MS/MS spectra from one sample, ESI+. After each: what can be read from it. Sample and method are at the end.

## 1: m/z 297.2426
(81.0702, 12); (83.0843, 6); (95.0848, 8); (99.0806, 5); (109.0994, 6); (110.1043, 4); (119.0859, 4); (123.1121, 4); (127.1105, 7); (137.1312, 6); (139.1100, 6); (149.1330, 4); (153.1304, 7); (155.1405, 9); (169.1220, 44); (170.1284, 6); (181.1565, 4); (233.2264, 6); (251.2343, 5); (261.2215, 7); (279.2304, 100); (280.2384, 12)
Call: Composition C18H33O3+; not identified further. RT 374 s.
Peak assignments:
- 81.0702 C6H9+
- 83.0843 C6H11+
- 95.0848 C7H11+
- 99.0806 C6H11O+ (loss of C12H22O2)
- 119.0859 C9H11+ (loss of C9H22O3)
- 127.1105 C8H15O+ (loss of C10H18O2)
- 137.1312 C10H17+ (loss of C8H16O3)
- 169.1220 C10H17O2+ (loss of C8H16O)
- 233.2264 C17H29+ (loss of CH2O2 + H2O)
- 261.2215 C18H29O+ (loss of 2 H2O)
- 279.2304 C18H31O2+ (loss of H2O)

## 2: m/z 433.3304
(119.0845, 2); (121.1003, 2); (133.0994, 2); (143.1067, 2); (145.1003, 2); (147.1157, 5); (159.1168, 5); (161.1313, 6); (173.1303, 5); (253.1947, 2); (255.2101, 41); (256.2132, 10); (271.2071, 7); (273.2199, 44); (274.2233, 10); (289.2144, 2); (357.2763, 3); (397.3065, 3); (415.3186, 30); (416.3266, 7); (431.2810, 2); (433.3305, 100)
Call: Composition C27H45O4+; not identified further. RT 375 s.
Peak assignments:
- 121.1003 C9H13+
- 145.1003 C11H13+
- 147.1157 C11H15+
- 159.1168 C12H15+
- 161.1313 C12H17+
- 255.2101 C19H27+ (loss of C8H18O4)
- 273.2199 C19H29O+ (loss of C8H16O3)
- 289.2144 C19H29O2+ (loss of C8H16O2)
- 357.2763 C24H37O2+ (loss of C3H8O2)
- 397.3065 C27H41O2+ (loss of 2 H2O)
- 415.3186 C27H43O3+ (loss of H2O)
- 416.3266 C27H44O3+•
- 433.3305 C27H45O4+ (precursor)

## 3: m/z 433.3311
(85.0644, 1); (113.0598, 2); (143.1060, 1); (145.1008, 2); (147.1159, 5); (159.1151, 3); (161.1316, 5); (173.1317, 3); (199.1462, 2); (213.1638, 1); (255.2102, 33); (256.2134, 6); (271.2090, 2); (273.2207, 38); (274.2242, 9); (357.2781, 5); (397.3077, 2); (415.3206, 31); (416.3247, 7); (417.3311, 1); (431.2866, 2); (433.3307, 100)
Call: Composition C27H45O4+; not identified further. RT 376 s.
Peak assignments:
- 113.0598 C6H9O2+
- 145.1008 C11H13+
- 147.1159 C11H15+
- 161.1316 C12H17+
- 173.1317 C13H17+
- 255.2102 C19H27+ (loss of C8H18O4)
- 273.2207 C19H29O+ (loss of C8H16O3)
- 357.2781 C24H37O2+ (loss of C3H8O2)
- 397.3077 C27H41O2+ (loss of 2 H2O)
- 415.3206 C27H43O3+ (loss of H2O)
- 433.3307 C27H45O4+ (precursor)

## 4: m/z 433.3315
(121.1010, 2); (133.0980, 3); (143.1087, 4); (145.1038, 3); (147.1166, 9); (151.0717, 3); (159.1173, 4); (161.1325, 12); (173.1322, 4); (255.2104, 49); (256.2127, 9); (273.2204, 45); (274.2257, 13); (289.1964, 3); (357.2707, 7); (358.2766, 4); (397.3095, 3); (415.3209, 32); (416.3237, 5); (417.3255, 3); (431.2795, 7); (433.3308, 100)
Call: C27H45O4+; most likely C27H44O4 as [M+H]+. No structure assigned. RT 377 s.
Peak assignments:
- 121.1010 C9H13+
- 147.1166 C11H15+
- 159.1173 C12H15+
- 161.1325 C12H17+
- 173.1322 C13H17+
- 255.2104 C19H27+ (loss of C8H18O4)
- 273.2204 C19H29O+ (loss of C8H16O3)
- 397.3095 C27H41O2+ (loss of 2 H2O)
- 415.3209 C27H43O3+ (loss of H2O)
- 433.3308 C27H45O4+ (precursor)

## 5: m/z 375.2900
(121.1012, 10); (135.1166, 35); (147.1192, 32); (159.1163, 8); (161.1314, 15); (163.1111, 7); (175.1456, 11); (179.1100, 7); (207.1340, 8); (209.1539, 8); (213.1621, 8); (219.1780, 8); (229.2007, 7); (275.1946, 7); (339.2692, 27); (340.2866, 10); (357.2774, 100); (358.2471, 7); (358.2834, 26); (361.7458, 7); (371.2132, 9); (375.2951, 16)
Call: Composition C24H39O3+; not identified further. RT 377 s.
Peak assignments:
- 121.1012 C9H13+
- 135.1166 C10H15+
- 159.1163 C12H15+
- 161.1314 C12H17+
- 163.1111 C11H15O+
- 209.1539 C13H21O2+ (loss of C11H18O)
- 213.1621 C16H21+ (loss of C8H18O3)
- 339.2692 C24H35O+ (loss of 2 H2O)
- 357.2774 C24H37O2+ (loss of H2O)

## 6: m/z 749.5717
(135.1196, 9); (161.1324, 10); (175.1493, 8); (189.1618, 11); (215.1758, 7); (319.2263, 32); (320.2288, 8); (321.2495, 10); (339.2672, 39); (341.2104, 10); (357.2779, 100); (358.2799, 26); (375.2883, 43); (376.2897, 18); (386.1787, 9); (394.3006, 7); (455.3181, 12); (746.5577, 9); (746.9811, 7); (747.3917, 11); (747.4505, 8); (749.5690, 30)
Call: Composition C48H77O6+; not identified further. RT 377 s.
Peak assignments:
- 161.1324 C12H17+
- 319.2263 C20H31O3+
- 339.2672 C24H35O+
- 341.2104 C22H29O3+
- 357.2779 C24H37O2+
- 375.2883 C24H39O3+
- 749.5690 C48H77O6+ (precursor)

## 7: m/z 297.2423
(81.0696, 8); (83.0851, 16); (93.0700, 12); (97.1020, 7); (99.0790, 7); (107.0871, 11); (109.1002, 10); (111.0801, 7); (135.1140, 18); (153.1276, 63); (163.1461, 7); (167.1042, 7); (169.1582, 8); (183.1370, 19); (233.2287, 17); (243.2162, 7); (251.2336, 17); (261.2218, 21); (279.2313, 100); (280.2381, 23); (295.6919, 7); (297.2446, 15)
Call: Composition C18H33O3+; not identified further. RT 379 s.
Peak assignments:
- 81.0696 C6H9+
- 83.0851 C6H11+
- 93.0700 C7H9+
- 109.1002 C8H13+ (loss of C10H20O3)
- 111.0801 C7H11O+ (loss of C11H22O2)
- 153.1276 C10H17O+ (loss of C8H16O2)
- 169.1582 C11H21O+ (loss of C7H12O2)
- 183.1370 C11H19O2+ (loss of C7H14O)
- 261.2218 C18H29O+ (loss of 2 H2O)
- 279.2313 C18H31O2+ (loss of H2O)
- 297.2446 C18H33O3+ (precursor)

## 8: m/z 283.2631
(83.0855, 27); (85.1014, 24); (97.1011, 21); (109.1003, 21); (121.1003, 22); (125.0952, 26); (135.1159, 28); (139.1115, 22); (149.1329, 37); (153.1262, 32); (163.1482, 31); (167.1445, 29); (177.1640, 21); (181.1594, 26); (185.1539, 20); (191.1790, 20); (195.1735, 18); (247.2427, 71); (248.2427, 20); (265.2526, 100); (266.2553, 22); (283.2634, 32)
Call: Composition C18H35O2+; not identified further. RT 381 s.
Peak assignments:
- 83.0855 C6H11+
- 85.1014 C6H13+ (loss of C12H22O2)
- 97.1011 C7H13+ (loss of C11H22O2)
- 109.1003 C8H13+ (loss of C10H22O2)
- 121.1003 C9H13+ (loss of C9H22O2)
- 125.0952 C8H13O+ (loss of C10H22O)
- 135.1159 C10H15+ (loss of C8H20O2)
- 139.1115 C9H15O+ (loss of C9H20O)
- 149.1329 C11H17+ (loss of C7H18O2)
- 153.1262 C10H17O+ (loss of C8H18O)
- 185.1539 C11H21O2+ (loss of C7H14)
- 195.1735 C13H23O+ (loss of C5H12O)
- 247.2427 C18H31+ (loss of 2 H2O)
- 265.2526 C18H33O+ (loss of H2O)
- 283.2634 C18H35O2+ (precursor)

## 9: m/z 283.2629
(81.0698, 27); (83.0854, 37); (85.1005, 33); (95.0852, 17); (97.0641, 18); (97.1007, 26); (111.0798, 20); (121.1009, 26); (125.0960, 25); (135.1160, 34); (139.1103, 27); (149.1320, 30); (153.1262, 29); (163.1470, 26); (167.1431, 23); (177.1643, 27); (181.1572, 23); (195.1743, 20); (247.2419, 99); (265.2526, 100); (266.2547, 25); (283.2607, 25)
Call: Composition C18H35O2+; not identified further. RT 382 s.
Peak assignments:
- 81.0698 C6H9+
- 83.0854 C6H11+
- 85.1005 C6H13+ (loss of C12H22O2)
- 95.0852 C7H11+ (loss of C11H24O2)
- 97.0641 C6H9O+ (loss of C12H26O)
- 97.1007 C7H13+ (loss of C11H22O2)
- 111.0798 C7H11O+ (loss of C11H24O)
- 121.1009 C9H13+ (loss of C9H22O2)
- 125.0960 C8H13O+ (loss of C10H22O)
- 135.1160 C10H15+ (loss of C8H20O2)
- 139.1103 C9H15O+ (loss of C9H20O)
- 149.1320 C11H17+ (loss of C7H18O2)
- 153.1262 C10H17O+ (loss of C8H18O)
- 167.1431 C11H19O+ (loss of C7H16O)
- 181.1572 C12H21O+ (loss of C6H14O)
- 195.1743 C13H23O+ (loss of C5H12O)
- 247.2419 C18H31+ (loss of 2 H2O)
- 265.2526 C18H33O+ (loss of H2O)
- 283.2607 C18H35O2+ (precursor)

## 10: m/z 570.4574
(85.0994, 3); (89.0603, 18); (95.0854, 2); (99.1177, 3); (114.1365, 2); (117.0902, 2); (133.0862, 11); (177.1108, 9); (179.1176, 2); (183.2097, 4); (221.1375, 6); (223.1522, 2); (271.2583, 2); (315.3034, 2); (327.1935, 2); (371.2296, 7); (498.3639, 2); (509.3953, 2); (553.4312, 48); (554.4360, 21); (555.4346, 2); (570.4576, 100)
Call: C29H64NO9+; most likely C29H60O9 as [M+NH4]+. No structure assigned. Class: Organooxygen compounds. RT 391 s.
Chance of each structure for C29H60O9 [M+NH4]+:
- CCCCCCCCCCCCCOCCOCCOCCOCCOCCOCCOCCOCCO: 0.33
- CC(C)CCCCCCCCCCOCCOCCOCCOCCOCCOCCOCCOCCO: 0.07
- none of these: 0.60
Peak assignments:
- 89.0603 C4H9O2+
- 95.0854 C7H11+
- 117.0902 C6H13O2+
- 133.0862 C6H13O3+
- 177.1108 C8H17O4+
- 183.2097 C13H27+
- 221.1375 C10H21O5+
- 223.1522 C10H23O5+
- 553.4312 C29H61O9+ (loss of NH3)
- 570.4576 C29H64NO9+ (precursor)

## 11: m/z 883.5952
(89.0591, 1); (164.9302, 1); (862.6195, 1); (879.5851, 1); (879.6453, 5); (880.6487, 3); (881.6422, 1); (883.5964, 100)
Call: No annotation. RT 392 s.

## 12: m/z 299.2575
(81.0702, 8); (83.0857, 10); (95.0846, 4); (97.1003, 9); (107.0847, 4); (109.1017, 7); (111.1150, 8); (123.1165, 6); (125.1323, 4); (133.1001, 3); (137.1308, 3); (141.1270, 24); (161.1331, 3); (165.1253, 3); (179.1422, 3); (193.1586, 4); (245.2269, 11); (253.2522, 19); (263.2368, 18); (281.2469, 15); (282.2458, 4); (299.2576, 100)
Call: Composition C18H35O3+; not identified further. RT 393 s.
Peak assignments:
- 81.0702 C6H9+
- 83.0857 C6H11+
- 95.0846 C7H11+
- 97.1003 C7H13+
- 107.0847 C8H11+ (loss of C10H24O3)
- 109.1017 C8H13+ (loss of C10H22O3)
- 123.1165 C9H15+ (loss of C9H20O3)
- 125.1323 C9H17+ (loss of C9H18O3)
- 133.1001 C10H13+ (loss of C8H22O3)
- 141.1270 C9H17O+ (loss of C9H18O2)
- 245.2269 C18H29+ (loss of 3 H2O)
- 253.2522 C17H33O+ (loss of CH2O2)
- 263.2368 C18H31O+ (loss of 2 H2O)
- 281.2469 C18H33O2+ (loss of H2O)
- 299.2576 C18H35O3+ (precursor)

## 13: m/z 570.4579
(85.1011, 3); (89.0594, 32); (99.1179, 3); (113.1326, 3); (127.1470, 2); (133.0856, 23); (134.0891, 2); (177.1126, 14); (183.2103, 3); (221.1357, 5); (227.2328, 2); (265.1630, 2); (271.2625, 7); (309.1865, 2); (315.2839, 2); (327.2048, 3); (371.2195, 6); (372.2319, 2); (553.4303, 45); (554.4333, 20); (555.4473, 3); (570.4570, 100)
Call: C29H64NO9+; most likely C29H60O9 as [M+NH4]+. No structure assigned. Class: Organooxygen compounds. RT 397 s.
Chance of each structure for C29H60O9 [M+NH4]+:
- CCCCCCCCCCCCCOCCOCCOCCOCCOCCOCCOCCOCCO: 0.33
- CC(C)CCCCCCCCCCOCCOCCOCCOCCOCCOCCOCCOCCO: 0.07
- none of these: 0.60
Peak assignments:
- 85.1011 C6H13+
- 89.0594 C4H9O2+
- 113.1326 C8H17+
- 127.1470 C9H19+
- 133.0856 C6H13O3+
- 177.1126 C8H17O4+
- 183.2103 C13H27+
- 265.1630 C12H25O6+
- 271.2625 C17H35O2+
- 553.4303 C29H61O9+ (loss of NH3)
- 570.4570 C29H64NO9+ (precursor)

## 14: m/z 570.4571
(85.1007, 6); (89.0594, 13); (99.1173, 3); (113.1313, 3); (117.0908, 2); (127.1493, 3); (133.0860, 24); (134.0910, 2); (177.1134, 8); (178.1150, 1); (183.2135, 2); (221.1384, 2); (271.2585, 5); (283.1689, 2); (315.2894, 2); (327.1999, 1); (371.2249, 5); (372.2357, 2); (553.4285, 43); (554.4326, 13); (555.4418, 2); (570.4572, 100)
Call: C29H64NO9+; most likely C29H60O9 as [M+NH4]+. No structure assigned. Class: Organooxygen compounds. RT 398 s.
Chance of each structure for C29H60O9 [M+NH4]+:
- CCCCCCCCCCCCCOCCOCCOCCOCCOCCOCCOCCOCCO: 0.33
- CC(C)CCCCCCCCCCOCCOCCOCCOCCOCCOCCOCCOCCO: 0.07
- none of these: 0.60
Peak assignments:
- 85.1007 C6H13+
- 89.0594 C4H9O2+
- 99.1173 C7H15+
- 113.1313 C8H17+
- 117.0908 C6H13O2+
- 133.0860 C6H13O3+
- 177.1134 C11H15NO+•
- 221.1384 C10H21O5+
- 371.2249 C16H35O9+ (loss of C13H29N)
- 553.4285 C29H61O9+ (loss of NH3)
- 570.4572 C29H64NO9+ (precursor)

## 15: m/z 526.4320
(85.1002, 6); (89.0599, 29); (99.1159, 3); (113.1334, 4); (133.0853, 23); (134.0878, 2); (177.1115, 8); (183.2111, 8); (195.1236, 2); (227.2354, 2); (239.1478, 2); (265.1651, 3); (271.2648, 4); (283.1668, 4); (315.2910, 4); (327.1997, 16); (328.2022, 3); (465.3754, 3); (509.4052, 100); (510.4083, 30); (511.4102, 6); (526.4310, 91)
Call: C27H60NO8+; most likely C27H56O8 as [M+NH4]+. No structure assigned. Class: Organooxygen compounds. RT 399 s.
Chance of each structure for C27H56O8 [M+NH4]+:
- CCCCCCCCCCCCCOCCOCCOCCOCCOCCOCCOCCO: 0.23
- CC(C)CCCCCCCCCCOCCOCCOCCOCCOCCOCCOCCO: 0.16
- none of these: 0.61
Peak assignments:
- 85.1002 C6H13+
- 183.2111 C13H27+
- 327.1997 C14H31O8+ (loss of C13H29N)
- 509.4052 C27H57O8+ (loss of NH3)
- 526.4310 C27H60NO8+ (precursor)

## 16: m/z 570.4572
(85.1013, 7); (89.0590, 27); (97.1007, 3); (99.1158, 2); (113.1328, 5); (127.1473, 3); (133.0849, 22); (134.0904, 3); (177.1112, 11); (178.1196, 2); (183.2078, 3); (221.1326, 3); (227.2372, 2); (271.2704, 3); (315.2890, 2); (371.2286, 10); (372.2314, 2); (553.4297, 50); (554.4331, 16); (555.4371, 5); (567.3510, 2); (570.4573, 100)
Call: C29H64NO9+; most likely C29H60O9 as [M+NH4]+. No structure assigned. RT 399 s.
Chance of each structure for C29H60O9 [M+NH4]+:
- CCCCCCCCCCCCCOCCOCCOCCOCCOCCOCCOCCOCCO: 0.33
- CC(C)CCCCCCCCCCOCCOCCOCCOCCOCCOCCOCCOCCO: 0.07
- none of these: 0.60
Peak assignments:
- 85.1013 C6H13+
- 89.0590 C4H9O2+
- 97.1007 C7H13+
- 113.1328 C8H17+
- 127.1473 C9H19+
- 133.0849 C6H13O3+
- 177.1112 C8H17O4+
- 221.1326 C17H17+
- 371.2286 C16H35O9+ (loss of C13H29N)
- 553.4297 C29H61O9+ (loss of NH3)
- 570.4573 C29H64NO9+ (precursor)

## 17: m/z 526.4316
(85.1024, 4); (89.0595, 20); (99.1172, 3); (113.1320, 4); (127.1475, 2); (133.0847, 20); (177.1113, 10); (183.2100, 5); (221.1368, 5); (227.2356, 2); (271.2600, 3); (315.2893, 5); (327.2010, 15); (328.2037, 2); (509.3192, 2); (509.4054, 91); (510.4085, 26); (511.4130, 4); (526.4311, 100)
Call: C27H60NO8+; most likely C27H56O8 as [M+NH4]+. No structure assigned. RT 400 s.
Chance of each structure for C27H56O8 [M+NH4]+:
- CCCCCCCCCCCCCOCCOCCOCCOCCOCCOCCOCCO: 0.23
- CC(C)CCCCCCCCCCOCCOCCOCCOCCOCCOCCOCCO: 0.16
- none of these: 0.61
Peak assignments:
- 113.1320 C8H17+
- 183.2100 C13H27+
- 327.2010 C14H31O8+ (loss of C13H29N)
- 509.4054 C27H57O8+ (loss of NH3)
- 526.4311 C27H60NO8+ (precursor)

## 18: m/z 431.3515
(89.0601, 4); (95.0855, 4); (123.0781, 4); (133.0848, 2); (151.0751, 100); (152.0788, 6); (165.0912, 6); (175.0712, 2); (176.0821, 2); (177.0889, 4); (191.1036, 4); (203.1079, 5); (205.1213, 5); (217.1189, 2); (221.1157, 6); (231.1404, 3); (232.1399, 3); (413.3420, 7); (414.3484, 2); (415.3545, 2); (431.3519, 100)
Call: Composition C28H47O3+; not identified further. Class: Prenol lipids. RT 400 s.
Peak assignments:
- 151.0751 C9H11O2+
- 165.0912 C10H13O2+
- 205.1213 C13H17O2+
- 221.1157 C13H17O3+
- 413.3420 C28H45O2+ (loss of H2O)
- 431.3519 C28H47O3+ (precursor)

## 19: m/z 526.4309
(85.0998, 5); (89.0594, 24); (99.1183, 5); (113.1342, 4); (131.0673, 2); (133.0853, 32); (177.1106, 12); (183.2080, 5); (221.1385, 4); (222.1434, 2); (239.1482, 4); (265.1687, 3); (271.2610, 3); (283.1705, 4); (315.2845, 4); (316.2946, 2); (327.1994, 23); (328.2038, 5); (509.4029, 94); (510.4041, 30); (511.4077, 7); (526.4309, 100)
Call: C27H60NO8+; most likely C27H56O8 as [M+NH4]+. No structure assigned. RT 401 s.
Chance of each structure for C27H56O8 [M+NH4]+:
- CCCCCCCCCCCCCOCCOCCOCCOCCOCCOCCOCCO: 0.23
- CC(C)CCCCCCCCCCOCCOCCOCCOCCOCCOCCOCCO: 0.16
- none of these: 0.61
Peak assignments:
- 239.1482 C10H23O6+
- 327.1994 C14H31O8+ (loss of C13H29N)
- 509.4029 C27H57O8+ (loss of NH3)
- 526.4309 C27H60NO8+ (precursor)

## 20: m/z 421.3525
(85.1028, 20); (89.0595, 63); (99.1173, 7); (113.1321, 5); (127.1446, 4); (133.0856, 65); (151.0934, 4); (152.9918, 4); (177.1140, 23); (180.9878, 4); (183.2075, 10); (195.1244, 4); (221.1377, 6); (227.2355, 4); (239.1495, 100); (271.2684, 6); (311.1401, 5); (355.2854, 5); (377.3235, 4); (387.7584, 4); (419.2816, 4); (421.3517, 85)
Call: C23H49O6+; most likely C23H48O6 as [M+H]+. No structure assigned. Class: Organooxygen compounds. RT 402 s.
Chance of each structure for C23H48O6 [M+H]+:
- 2-[2-[2-[2-(2-tridecoxyethoxy)ethoxy]ethoxy]ethoxy]ethanol, CCCCCCCCCCCCCOCCOCCOCCOCCOCCO: 0.46
- CC(C)CC(C)CC(C)CC(C)COCCOCCOCCOCCOCCO: 0.04
- CC(C)CC(C)CCCC(C)CCOCCOCCOCCOCCOCCO: 0.03
- none of these: 0.47
Peak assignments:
- 99.1173 C7H15+
- 113.1321 C8H17+
- 227.2355 C15H31O+ (loss of C8H18O5)
- 239.1495 C10H23O6+ (loss of C13H26)
- 355.2854 C21H39O4+ (loss of C2H10O2)
- 421.3517 C23H49O6+ (precursor)

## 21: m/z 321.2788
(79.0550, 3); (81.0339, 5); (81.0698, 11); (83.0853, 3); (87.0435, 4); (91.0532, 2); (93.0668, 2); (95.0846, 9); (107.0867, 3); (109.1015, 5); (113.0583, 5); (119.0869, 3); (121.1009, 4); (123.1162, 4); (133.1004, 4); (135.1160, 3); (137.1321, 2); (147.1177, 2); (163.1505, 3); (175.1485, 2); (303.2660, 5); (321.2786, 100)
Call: Composition C21H37O2+; not identified further. RT 403 s.
Peak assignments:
- 79.0550 C6H7+
- 81.0339 C5H5O+
- 81.0698 C6H9+
- 83.0853 C6H11+
- 87.0435 C4H7O2+
- 91.0532 C7H7+
- 95.0846 C7H11+
- 109.1015 C8H13+
- 121.1009 C9H13+
- 123.1162 C9H15+ (loss of C12H22O2)
- 133.1004 C10H13+ (loss of C11H24O2)
- 135.1160 C10H15+ (loss of C11H22O2)
- 137.1321 C10H17+ (loss of C11H20O2)
- 175.1485 C13H19+ (loss of C8H18O2)
- 303.2660 C21H35O+ (loss of H2O)
- 321.2786 C21H37O2+ (precursor)

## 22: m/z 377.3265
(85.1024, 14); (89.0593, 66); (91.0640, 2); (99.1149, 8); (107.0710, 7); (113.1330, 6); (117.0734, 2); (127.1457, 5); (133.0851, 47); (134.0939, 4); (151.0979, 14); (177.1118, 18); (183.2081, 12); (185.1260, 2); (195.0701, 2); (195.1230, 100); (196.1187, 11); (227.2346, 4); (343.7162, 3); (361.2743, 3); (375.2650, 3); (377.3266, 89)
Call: C21H45O5+; most likely C21H44O5 as [M+H]+. No structure assigned. Class: Organooxygen compounds. RT 403 s.
Chance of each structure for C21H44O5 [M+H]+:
- 2-[2-[2-(2-tridecoxyethoxy)ethoxy]ethoxy]ethanol, CCCCCCCCCCCCCOCCOCCOCCOCCO: 0.43
- 2-[2-[2-[2-(11-methyldodecoxy)ethoxy]ethoxy]ethoxy]ethanol, CC(C)CCCCCCCCCCOCCOCCOCCOCCO: 0.05
- none of these: 0.52
Peak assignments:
- 107.0710 C4H11O3+
- 113.1330 C8H17+
- 195.1230 C8H19O5+ (loss of C13H26)
- 377.3266 C21H45O5+ (precursor)

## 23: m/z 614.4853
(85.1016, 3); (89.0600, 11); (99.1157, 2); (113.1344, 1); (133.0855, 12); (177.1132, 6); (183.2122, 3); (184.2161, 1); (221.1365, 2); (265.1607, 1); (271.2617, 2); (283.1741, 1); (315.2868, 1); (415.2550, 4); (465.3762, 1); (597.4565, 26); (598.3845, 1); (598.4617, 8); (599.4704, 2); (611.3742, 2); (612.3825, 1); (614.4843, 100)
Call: Composition C31H68NO10+; not identified further. RT 404 s.
Peak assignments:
- 85.1016 C6H13+
- 89.0600 C4H9O2+
- 99.1157 C7H15+
- 133.0855 C6H13O3+
- 177.1132 C11H15NO+•
- 221.1365 C10H21O5+
- 271.2617 C17H35O2+
- 283.1741 C12H27O7+
- 415.2550 C18H39O10+ (loss of C13H29N)
- 597.4565 C31H65O10+ (loss of NH3)
- 614.4843 C31H68NO10+ (precursor)

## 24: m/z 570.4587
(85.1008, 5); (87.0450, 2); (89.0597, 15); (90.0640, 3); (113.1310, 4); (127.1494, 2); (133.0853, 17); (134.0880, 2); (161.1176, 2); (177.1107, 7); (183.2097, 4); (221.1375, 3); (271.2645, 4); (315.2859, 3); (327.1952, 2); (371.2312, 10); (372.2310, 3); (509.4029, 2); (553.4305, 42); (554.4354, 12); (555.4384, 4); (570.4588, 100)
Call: C29H64NO9+; most likely C29H60O9 as [M+NH4]+. No structure assigned. Class: Organooxygen compounds. RT 405 s.
Chance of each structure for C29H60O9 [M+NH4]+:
- CCCCCCCCCCCCCOCCOCCOCCOCCOCCOCCOCCOCCO: 0.33
- CC(C)CCCCCCCCCCOCCOCCOCCOCCOCCOCCOCCOCCO: 0.07
- none of these: 0.60
Peak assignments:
- 85.1008 C6H13+
- 89.0597 C4H9O2+
- 133.0853 C6H13O3+
- 177.1107 C8H17O4+
- 183.2097 C13H27+
- 221.1375 C10H21O5+
- 509.4029 C27H57O8+ (loss of C2H7NO)
- 553.4305 C29H61O9+ (loss of NH3)
- 570.4588 C29H64NO9+ (precursor)

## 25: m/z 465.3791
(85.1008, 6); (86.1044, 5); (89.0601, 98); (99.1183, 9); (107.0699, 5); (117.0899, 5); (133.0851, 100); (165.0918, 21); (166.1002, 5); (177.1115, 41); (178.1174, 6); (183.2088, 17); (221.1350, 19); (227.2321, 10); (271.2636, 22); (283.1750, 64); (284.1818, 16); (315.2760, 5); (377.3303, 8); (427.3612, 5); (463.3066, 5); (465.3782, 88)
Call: C25H53O7+; most likely C25H52O7 as [M+H]+. No structure assigned. RT 407 s.
Chance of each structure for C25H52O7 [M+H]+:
- CCCCCCCCCCCCCOCCOCCOCCOCCOCCOCCO: 0.34
- CC(C)CCCCCCCCCCOCCOCCOCCOCCOCCOCCO: 0.13
- none of these: 0.53
Peak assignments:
- 85.1008 C6H13+
- 107.0699 C4H11O3+
- 117.0899 C6H13O2+
- 271.2636 C17H35O2+ (loss of C8H18O5)
- 283.1750 C12H27O7+ (loss of C13H26)
- 465.3782 C25H53O7+ (precursor)

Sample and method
Species: Homo sapiens
Acquired on: maXis
Run details: material: feces
Data set: Danone fermentation study
Keywords: fecal, fermentation, fermented foods
Accession: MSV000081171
